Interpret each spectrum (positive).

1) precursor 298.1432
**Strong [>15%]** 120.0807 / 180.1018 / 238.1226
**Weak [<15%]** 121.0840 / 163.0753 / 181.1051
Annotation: C18H20NO3+; most likely C18H19NO3 as [M+H]+. No structure assigned. Class: Carboxylic acids and derivatives. Observed at 338 s.
Peaks:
- 120.0807 = C8H10N+ (loss of C10H10O3)
- 180.1018 = C10H14NO2+ (loss of C8H6O)
- 238.1226 = C16H16NO+ (loss of C2H4O2)
Candidates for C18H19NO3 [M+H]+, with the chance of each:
- methyl 3-phenyl-2-[(2-phenylacetyl)amino]propanoate, COC(=O)C(Cc1ccccc1)NC(=O)Cc1ccccc1 (in silico) 20%
- not listed 80%

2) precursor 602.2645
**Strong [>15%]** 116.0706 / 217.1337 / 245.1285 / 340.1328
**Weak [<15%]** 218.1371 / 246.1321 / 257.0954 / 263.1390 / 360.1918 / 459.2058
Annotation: C29H40N5O7S+; most likely C29H39N5O7S as [M+H]+. No structure assigned. Observed at 229 s.
Peaks:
- 116.0706 = C5H10NO2+
- 217.1337 = C13H17N2O+
- 245.1285 = C14H17N2O2+
- 263.1390 = C14H19N2O3+
- 340.1328 = C15H22N3O4S+
- 459.2058 = C23H31N4O4S+ (loss of C6H9NO3)
Candidates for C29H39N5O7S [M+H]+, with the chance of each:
- CSCCC(NC(=O)C1CCC(=O)N1)C(=O)N1CCCC1C(=O)NC(Cc1ccccc1)C(=O)N1CCCC1C(=O)O (in silico) 22%
- not listed 78%

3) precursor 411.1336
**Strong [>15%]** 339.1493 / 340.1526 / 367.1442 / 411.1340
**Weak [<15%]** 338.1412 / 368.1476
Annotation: Unassigned. Observed at 306 s.

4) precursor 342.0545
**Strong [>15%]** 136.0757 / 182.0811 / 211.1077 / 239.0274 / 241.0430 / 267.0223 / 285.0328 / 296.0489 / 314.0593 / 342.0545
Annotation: The ion is C16H12N3O4S+. Observed at 211 s.
Peaks:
- 239.0274 = C13H7N2OS+ (loss of C3H5NO3)
- 241.0430 = C13H9N2OS+ (loss of C3H3NO3)
- 285.0328 = C14H9N2O3S+ (loss of C2H3NO)
- 296.0489 = C15H10N3O2S+ (loss of CH2O2)
- 314.0593 = C15H12N3O3S+ (loss of CO)
- 342.0545 = C16H12N3O4S+ (precursor)
Candidates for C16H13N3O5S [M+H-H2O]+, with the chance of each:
- Indolokine A8, O=C(O)CNC(=O)C1=NC(C(=O)O)=C(c2c[nH]c3ccccc23)SC1 30%
- not listed 70%

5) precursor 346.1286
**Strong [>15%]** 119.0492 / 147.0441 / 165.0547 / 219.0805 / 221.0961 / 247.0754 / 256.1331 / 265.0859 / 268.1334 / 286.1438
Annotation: The ion is C18H20NO6+. Observed at 270 s.
Peaks:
- 119.0492 = C8H7O+
- 147.0441 = C9H7O2+ (loss of C9H13NO4)
- 165.0547 = C9H9O3+ (loss of C9H11NO3)
- 219.0805 = C16H11O+ (loss of C2H9NO5)
- 221.0961 = C16H13O+ (loss of C2H7NO5)
- 247.0754 = C17H11O2+ (loss of CH9NO4)
- 256.1331 = C16H18NO2+ (loss of C2H2O4)
- 265.0859 = C17H13O3+ (loss of CH7NO3)
- 268.1334 = C17H18NO2+ (loss of CH2O4)

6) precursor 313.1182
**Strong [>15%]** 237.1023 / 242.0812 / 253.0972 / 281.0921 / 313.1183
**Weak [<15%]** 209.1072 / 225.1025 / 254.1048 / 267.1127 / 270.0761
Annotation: C17H17N2O4+; most likely C17H16N2O4 as [M+H]+. No structure assigned. Observed at 277 s.
Peaks:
- 209.1072 = C14H13N2+ (loss of C3H4O4)
- 225.1025 = C14H13N2O+ (loss of C3H4O3)
- 237.1023 = C15H13N2O+ (loss of C2H4O3)
- 242.0812 = C14H12NO3+ (loss of C3H5NO)
- 253.0972 = C15H13N2O2+ (loss of C2H4O2)
- 254.1048 = C15H14N2O2+•
- 267.1127 = C16H15N2O2+ (loss of CH2O2)
- 270.0761 = C15H12NO4+ (loss of C2H5N)
- 281.0921 = C16H13N2O3+ (loss of CH4O)
- 313.1183 = C17H17N2O4+ (precursor)

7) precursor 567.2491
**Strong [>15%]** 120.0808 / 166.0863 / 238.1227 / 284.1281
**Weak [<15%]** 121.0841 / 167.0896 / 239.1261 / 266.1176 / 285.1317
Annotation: The ion is C34H35N2O6+. Class: Carboxylic acids and derivatives. Observed at 288 s.
Peaks:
- 120.0808 = C8H10N+
- 166.0863 = C9H12NO2+
- 238.1227 = C16H16NO+
- 284.1281 = C17H18NO3+
Candidates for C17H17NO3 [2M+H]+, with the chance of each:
- O=C(Cc1ccccc1)NC(Cc1ccccc1)C(=O)O 30%
- not listed 70%

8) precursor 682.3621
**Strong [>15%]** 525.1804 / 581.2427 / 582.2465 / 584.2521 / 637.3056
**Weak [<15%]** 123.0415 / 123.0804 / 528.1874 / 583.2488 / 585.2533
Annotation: No confident match or formula. Observed at 497 s.

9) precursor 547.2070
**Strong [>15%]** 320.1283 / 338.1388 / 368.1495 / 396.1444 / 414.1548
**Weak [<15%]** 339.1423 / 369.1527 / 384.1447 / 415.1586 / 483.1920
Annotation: C30H31N2O8+; most likely C30H30N2O8 as [M+H]+. No structure assigned. Observed at 292 s.
Peaks:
- 320.1283 = C20H18NO3+
- 338.1388 = C20H20NO4+
- 368.1495 = C21H22NO5+ (loss of C9H9NO3)
- 384.1447 = C21H22NO6+ (loss of C9H9NO2)
- 396.1444 = C22H22NO6+ (loss of C8H9NO2)
- 414.1548 = C22H24NO7+ (loss of C8H7NO)
- 483.1920 = C29H27N2O5+ (loss of CH2O2 + H2O)

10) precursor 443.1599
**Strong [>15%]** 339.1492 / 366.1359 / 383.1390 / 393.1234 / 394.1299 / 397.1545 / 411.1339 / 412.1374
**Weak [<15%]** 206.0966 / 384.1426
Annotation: C26H23N2O5+; most likely C26H22N2O5 as [M+H]+. No structure assigned. Observed at 282 s.
Peaks:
- 206.0966 = C15H12N+
- 339.1492 = C23H19N2O+ (loss of C3H4O4)
- 366.1359 = C24H18N2O2+•
- 383.1390 = C24H19N2O3+ (loss of C2H4O2)
- 393.1234 = C25H17N2O3+ (loss of CH6O2)
- 394.1299 = C25H18N2O3+•
- 397.1545 = C25H21N2O3+ (loss of CH2O2)
- 411.1339 = C25H19N2O4+ (loss of CH4O)

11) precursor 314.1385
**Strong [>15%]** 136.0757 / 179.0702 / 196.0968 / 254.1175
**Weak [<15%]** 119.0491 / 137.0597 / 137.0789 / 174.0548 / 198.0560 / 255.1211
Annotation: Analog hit: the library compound | O=C(Cc1ccccc1)NC(Cc1ccc(O)cc1)C(=O)O | [M+H]+ | delta +14.0157 | +CH2. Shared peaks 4, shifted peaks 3. Likely C18H19NO4, observed as [M+H]+. The formula is firmer than the structure. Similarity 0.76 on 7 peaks. Observed at 258 s.
Peaks:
- 119.0491 = C8H7O+ (loss of C10H13NO3)
- 136.0757 = C8H10NO+ (loss of C10H10O3)
- 137.0597 = C8H9O2+ (loss of C10H11NO2)
- 179.0702 = C10H11O3+ (loss of C8H9NO)
- 196.0968 = C10H14NO3+ (loss of C8H6O)
- 254.1175 = C16H16NO2+ (loss of C2H4O2)

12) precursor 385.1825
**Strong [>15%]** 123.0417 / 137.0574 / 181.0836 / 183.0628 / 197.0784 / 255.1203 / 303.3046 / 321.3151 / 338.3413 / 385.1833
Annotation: C17H30NaO8+; most likely C17H30O8 as [M+Na]+. No structure assigned. Observed at 508 s.
Peaks:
- 123.0417 = C5H8NaO2+
- 137.0574 = C6H10NaO2+
- 181.0836 = C8H14NaO3+
- 183.0628 = C7H12NaO4+
- 197.0784 = C8H14NaO4+ (loss of C9H16O4)
- 255.1203 = C11H20NaO5+ (loss of C6H10O3)
- 385.1833 = C17H30NaO8+ (precursor)

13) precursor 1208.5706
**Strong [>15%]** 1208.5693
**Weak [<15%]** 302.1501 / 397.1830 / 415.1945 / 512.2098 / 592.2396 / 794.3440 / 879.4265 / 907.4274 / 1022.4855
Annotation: Unassigned. Observed at 213 s.

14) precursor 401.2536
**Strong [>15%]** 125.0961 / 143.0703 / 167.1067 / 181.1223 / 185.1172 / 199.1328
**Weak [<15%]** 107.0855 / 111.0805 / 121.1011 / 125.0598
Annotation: C21H37O7+; most likely C21H36O7 as [M+H]+. No structure assigned. Class: Carboxylic acids and derivatives. Observed at 341 s.
Peaks:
- 107.0855 = C8H11+
- 111.0805 = C7H11O+
- 121.1011 = C9H13+
- 125.0598 = C7H9O2+
- 125.0961 = C8H13O+
- 143.0703 = C7H11O3+
- 167.1067 = C10H15O2+
- 181.1223 = C11H17O2+
- 185.1172 = C10H17O3+
- 199.1328 = C11H19O3+
Candidates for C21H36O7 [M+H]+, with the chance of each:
- Bonactin, CCC(O)CC1CCC(C(C)C(=O)OC(C)CC2CCC(C(C)C(=O)O)O2)O1 46%
- Feigrisolide C, CCC(O)CC1CCC(O)C(C)C(=O)OC(C)CC2CCC(O2)C(C)C(=O)O1 16%
- homononactyl nonactate, CCC(CC1CCC(C(C)C(=O)O)O1)OC(=O)C(C)C1CCC(CC(C)O)O1 11%
- not listed 27%

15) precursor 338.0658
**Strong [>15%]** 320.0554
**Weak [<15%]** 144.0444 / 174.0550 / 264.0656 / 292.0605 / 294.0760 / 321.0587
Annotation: Ion formula probably C18H12NO6+. Observed at 261 s.
Peaks:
- 292.0605 = C17H10NO4+ (loss of CH2O2)
- 294.0760 = C17H12NO4+ (loss of CO2)
- 320.0554 = C18H10NO5+ (loss of H2O)

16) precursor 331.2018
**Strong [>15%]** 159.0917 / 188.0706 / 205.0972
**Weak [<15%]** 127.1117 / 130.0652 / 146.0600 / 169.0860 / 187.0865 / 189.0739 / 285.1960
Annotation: Level 2: Trp-C8:0 | C19H26N2O3 | [M+H]+ | CCCCCCCC(=O)NC(Cc1c[nH]c2ccccc12)C(=O)O. Observed at 370 s.
Peaks:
- 127.1117 = C8H15O+
- 130.0652 = C9H8N+ indolylmethyl (quinolinium)
- 146.0600 = C9H8NO+ (loss of C10H19NO2)
- 159.0917 = C10H11N2+ tryptophan immonium
- 187.0865 = C11H11N2O+ (loss of C8H16O2)
- 188.0706 = C11H10NO2+ (loss of C8H17NO)
- 205.0972 = C11H13N2O2+ (loss of C8H14O)
- 285.1960 = C18H25N2O+ (loss of CH2O2)

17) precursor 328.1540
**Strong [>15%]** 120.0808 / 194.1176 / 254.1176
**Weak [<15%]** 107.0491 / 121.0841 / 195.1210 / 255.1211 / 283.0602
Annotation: C19H22NO4+; most likely C19H21NO4 as [M+H]+. No structure assigned. Class: Carboxylic acids and derivatives. Observed at 299 s.
Peaks:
- 107.0491 = C7H7O+
- 120.0808 = C8H10N+
- 194.1176 = C11H16NO2+ (loss of C8H6O2)
- 254.1176 = C16H16NO2+ (loss of C3H6O2)
Candidates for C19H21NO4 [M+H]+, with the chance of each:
- CCOC(=O)C(Cc1ccccc1)NC(=O)Cc1ccc(O)cc1 (in silico) 21%
- not listed 79%

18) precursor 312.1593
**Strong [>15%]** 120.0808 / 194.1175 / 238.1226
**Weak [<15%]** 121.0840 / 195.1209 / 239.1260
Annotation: The ion is C19H22NO3+. Class: Carboxylic acids and derivatives. Observed at 368 s.
Peaks:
- 120.0808 = C8H10N+ (loss of C11H12O3)
- 194.1175 = C11H16NO2+ (loss of C8H6O)
- 238.1226 = C16H16NO+ (loss of C3H6O2)

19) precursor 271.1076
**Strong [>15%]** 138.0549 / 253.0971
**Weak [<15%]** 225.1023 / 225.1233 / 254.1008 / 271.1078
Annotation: C15H15N2O3+; most likely C15H14N2O3 as [M+H]+. No structure assigned. Observed at 225 s.
Peaks:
- 138.0549 = C7H8NO2+ (loss of C8H7NO)
- 225.1023 = C14H13N2O+ (loss of CH2O2)
- 253.0971 = C15H13N2O2+ (loss of H2O)
- 271.1078 = C15H15N2O3+ (precursor)
Candidates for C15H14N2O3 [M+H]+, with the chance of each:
- 2-[2-[(6-methylpyridine-2-carbonyl)amino]phenyl]acetic acid, Cc1cccc(C(=O)Nc2ccccc2CC(=O)O)n1 23%
- not listed 77%

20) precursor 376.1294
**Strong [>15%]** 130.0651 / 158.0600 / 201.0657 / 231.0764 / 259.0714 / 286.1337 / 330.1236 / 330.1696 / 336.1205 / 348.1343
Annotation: C21H18N3O4+; most likely C21H17N3O4 as [M+H]+. No structure assigned. Observed at 259 s.
Peaks:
- 130.0651 = C9H8N+
- 158.0600 = C10H8NO+
- 201.0657 = C11H9N2O2+ (loss of C10H9NO2)
- 231.0764 = C12H11N2O3+ (loss of C9H7NO)
- 259.0714 = C13H11N2O4+ (loss of C8H7N)
- 286.1337 = C19H16N3+ (loss of C2H2O4)
- 330.1236 = C20H16N3O2+ (loss of CH2O2)
- 348.1343 = C20H18N3O3+ (loss of CO)

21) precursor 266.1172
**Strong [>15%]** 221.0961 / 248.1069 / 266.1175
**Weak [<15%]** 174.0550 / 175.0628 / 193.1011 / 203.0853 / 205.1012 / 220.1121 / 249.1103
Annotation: C17H16NO2+; most likely C17H15NO2 as [M+H]+. No structure assigned. Observed at 334 s.
Peaks:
- 193.1011 = C15H13+ (loss of C2H3NO2)
- 205.1012 = C16H13+ (loss of CH3NO2)
- 220.1121 = C16H14N+ (loss of CH2O2)
- 221.0961 = C16H13O+ (loss of CH3NO)
- 248.1069 = C17H14NO+ (loss of H2O)
- 266.1175 = C17H16NO2+ (precursor)

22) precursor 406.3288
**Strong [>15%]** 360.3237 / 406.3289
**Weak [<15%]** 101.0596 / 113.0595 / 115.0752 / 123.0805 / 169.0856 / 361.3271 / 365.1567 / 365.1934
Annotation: C23H45NNaO3+; most likely C23H45NO3 as [M+Na]+. No structure assigned. This ion alone may not settle the call. Observed at 509 s.
Peaks:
- 101.0596 = C5H9O2+
- 113.0595 = C6H9O2+
- 115.0752 = C6H11O2+
- 123.0805 = C8H11O+
- 169.0856 = C9H13O3+
- 360.3237 = C22H43NNaO+ (loss of CH2O2)
- 406.3289 = C23H45NNaO3+ (precursor)

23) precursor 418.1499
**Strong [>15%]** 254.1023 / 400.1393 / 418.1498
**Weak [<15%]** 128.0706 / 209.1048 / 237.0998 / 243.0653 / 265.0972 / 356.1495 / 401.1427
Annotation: Ion formula probably C21H24NO8+. Observed at 259 s.
Peaks:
- 128.0706 = C6H10NO2+
- 243.0653 = C14H11O4+ (loss of C7H13NO4)
- 254.1023 = C12H16NO5+ (loss of C9H8O3)
- 356.1495 = C20H22NO5+ (loss of CH2O3)
- 400.1393 = C21H22NO7+ (loss of H2O)
- 418.1498 = C21H24NO8+ (precursor)

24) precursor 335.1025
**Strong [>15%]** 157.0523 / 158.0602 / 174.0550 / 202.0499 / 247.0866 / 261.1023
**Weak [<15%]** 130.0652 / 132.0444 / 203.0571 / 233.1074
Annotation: C19H15N2O4+; most likely C19H14N2O4 as [M+H]+. No structure assigned. Observed at 226 s.
Peaks:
- 130.0652 = C9H8N+
- 132.0444 = C8H6NO+
- 157.0523 = C10H7NO+•
- 158.0602 = C10H8NO+ (loss of C9H7NO3)
- 174.0550 = C10H8NO2+ (loss of C9H7NO2)
- 202.0499 = C11H8NO3+ (loss of C8H7NO)
- 233.1074 = C16H13N2+ (loss of C3H2O4)
- 247.0866 = C16H11N2O+ (loss of C3H4O3)
- 261.1023 = C17H13N2O+ (loss of C2H2O3)
Candidates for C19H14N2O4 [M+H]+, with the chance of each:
- 3-[2-(1H-indol-3-yloxy)-2-oxoethyl]indole-3-carboxylic acid, O=C(CC1(C(=O)O)C=Nc2ccccc21)Oc1c[nH]c2ccccc12 10%
- bis(1H-indol-3-yl) propanedioate, O=C(CC(=O)Oc1c[nH]c2ccccc12)Oc1c[nH]c2ccccc12 7%
- not listed 83%

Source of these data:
Organism: Streptomyces sp.
Acquired on: Q Exactive
Sample metadata: material: culture extract; medium: ISP-2 agar; method: C18 reversed phase, positive mode DDA, Q Exactive; extract: methanol; time: 14 days
Title: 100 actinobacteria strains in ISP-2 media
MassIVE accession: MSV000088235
